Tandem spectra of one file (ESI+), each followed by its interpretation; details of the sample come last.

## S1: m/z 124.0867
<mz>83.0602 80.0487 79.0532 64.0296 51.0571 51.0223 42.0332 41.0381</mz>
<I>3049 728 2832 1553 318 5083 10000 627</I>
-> Composition C6H10N3+; not identified further. (p = 0.98). Elutes at 16.3 min.
Peak assignments: 41.0381 = C3H5+; 42.0332 = C2H4N+; 51.0223 = C4H3+; 80.0487 = C5H6N+; 83.0602 = C4H7N2+

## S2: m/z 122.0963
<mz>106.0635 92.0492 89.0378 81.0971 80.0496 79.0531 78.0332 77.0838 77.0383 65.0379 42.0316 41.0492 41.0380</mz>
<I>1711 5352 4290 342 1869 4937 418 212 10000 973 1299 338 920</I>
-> Likely formula C8H11N ([M+H]+, ion C8H12N+). Class: Pyridines and derivatives. (p = 0.95). Elutes at 16.1 min.
Ranked candidates for C8H11N [M+H]+: 2,4,6-Trimethylpyridine, Cc1cc(C)nc(C)c1 (0.09); 2,3,5-Trimethylpyridine, Cc1cnc(C)c(C)c1 (0.07); 2,4,5-trimethylpyridine, Cc1cc(C)c(C)cn1 (0.06); 2,3,6-trimethylpyridine, Cc1ccc(C)c(C)n1 (0.05); none of these (0.73)
Peak assignments: 41.0380 = C3H5+; 65.0379 = C5H5+; 77.0383 = C6H5+; 78.0332 = C5H4N+; 79.0531 = C6H7+; 80.0496 = C5H6N+; 92.0492 = C6H6N+

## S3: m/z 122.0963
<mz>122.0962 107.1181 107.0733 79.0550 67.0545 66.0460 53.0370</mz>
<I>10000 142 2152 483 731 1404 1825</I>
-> Composition C8H12N+; not identified further. (p = 1.00). Elutes at 15.9 min.
Peak assignments: 67.0545 = C5H7+; 107.0733 = C7H9N+•; 122.0962 = precursor

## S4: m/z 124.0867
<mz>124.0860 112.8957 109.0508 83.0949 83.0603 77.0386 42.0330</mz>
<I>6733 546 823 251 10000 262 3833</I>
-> Composition C6H10N3+; not identified further. (p = 1.00). Elutes at 16.4 min.
Peak assignments: 42.0330 = C2H4N+; 83.0603 = C4H7N2+; 124.0860 = precursor

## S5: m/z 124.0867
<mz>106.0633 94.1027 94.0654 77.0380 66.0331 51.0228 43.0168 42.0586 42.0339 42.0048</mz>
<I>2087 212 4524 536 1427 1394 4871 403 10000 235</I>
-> Likely formula C6H9N3 ([M+H]+, ion C6H10N3+). (p = 0.92). Elutes at 16.0 min.
Ranked candidates for C6H9N3 [M+H]+: 3,3'-Iminobispropanenitrile, N#CCCNCCC#N (0.15); 2,4,6-trimethyl-1,3,5-triazine, Cc1nc(C)nc(C)n1 (0.15); Cyanomethine, Cc1cc(N)nc(C)n1 (0.07); none of these (0.63)
Peak assignments: 42.0339 = C2H4N+; 51.0228 = C4H3+; 66.0331 = C4H4N+

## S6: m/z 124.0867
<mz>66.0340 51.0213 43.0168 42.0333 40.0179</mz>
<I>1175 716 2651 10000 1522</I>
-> Likely formula C6H9N3 ([M+H]+, ion C6H10N3+). (p = 0.96). Elutes at 16.0 min.
Ranked candidates for C6H9N3 [M+H]+: 3,3'-Iminobispropanenitrile, N#CCCNCCC#N (0.16); 2,4,6-trimethyl-1,3,5-triazine, Cc1nc(C)nc(C)n1 (0.16); Cyanomethine, Cc1cc(N)nc(C)n1 (0.07); none of these (0.61)
Peak assignments: 40.0179 = C2H2N+; 42.0333 = C2H4N+; 66.0340 = C4H4N+

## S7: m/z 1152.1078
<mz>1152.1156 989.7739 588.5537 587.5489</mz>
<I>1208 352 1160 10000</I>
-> Unassigned. Elutes at 16.0 min.

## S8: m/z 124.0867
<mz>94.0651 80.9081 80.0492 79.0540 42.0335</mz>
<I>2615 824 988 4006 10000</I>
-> Composition C6H10N3+; not identified further. (p = 0.98). Elutes at 16.4 min.
Peak assignments: 42.0335 = C2H4N+; 80.0492 = C5H6N+

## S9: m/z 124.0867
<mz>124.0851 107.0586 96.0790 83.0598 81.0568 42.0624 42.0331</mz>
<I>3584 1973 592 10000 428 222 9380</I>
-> Composition C6H10N3+; not identified further. (p = 1.00). Elutes at 16.1 min.
Peak assignments: 42.0331 = C2H4N+; 83.0598 = C4H7N2+

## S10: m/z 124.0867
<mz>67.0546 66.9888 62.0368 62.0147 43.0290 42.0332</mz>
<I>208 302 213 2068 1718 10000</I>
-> Likely formula C6H9N3 ([M+H]+, ion C6H10N3+). (p = 0.95). Elutes at 16.1 min.
Peak assignments: 42.0332 = C2H4N+

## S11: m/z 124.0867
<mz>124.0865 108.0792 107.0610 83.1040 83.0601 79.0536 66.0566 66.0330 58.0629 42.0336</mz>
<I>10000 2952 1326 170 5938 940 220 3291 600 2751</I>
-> Composition C6H10N3+; not identified further. (p = 1.00). Elutes at 16.5 min.
Peak assignments: 42.0336 = C2H4N+; 66.0330 = C4H4N+; 83.0601 = C4H7N2+; 107.0610 = C6H7N2+; 124.0865 = precursor

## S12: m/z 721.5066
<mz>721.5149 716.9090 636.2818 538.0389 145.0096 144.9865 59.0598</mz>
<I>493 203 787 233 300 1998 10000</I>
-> Not annotated. Elutes at 16.4 min.

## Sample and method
Organism or sample type: Aspergillus section Flavi
MS platform: Agilent Quadrupole Time-of-Flight LC/MS
Sample: time: 7 days; extract: isopropanol:ethyl acetate (1:3) with 1% formic acid; medium: Czapek yeast agar (CYA); material: agar culture plugs
Study: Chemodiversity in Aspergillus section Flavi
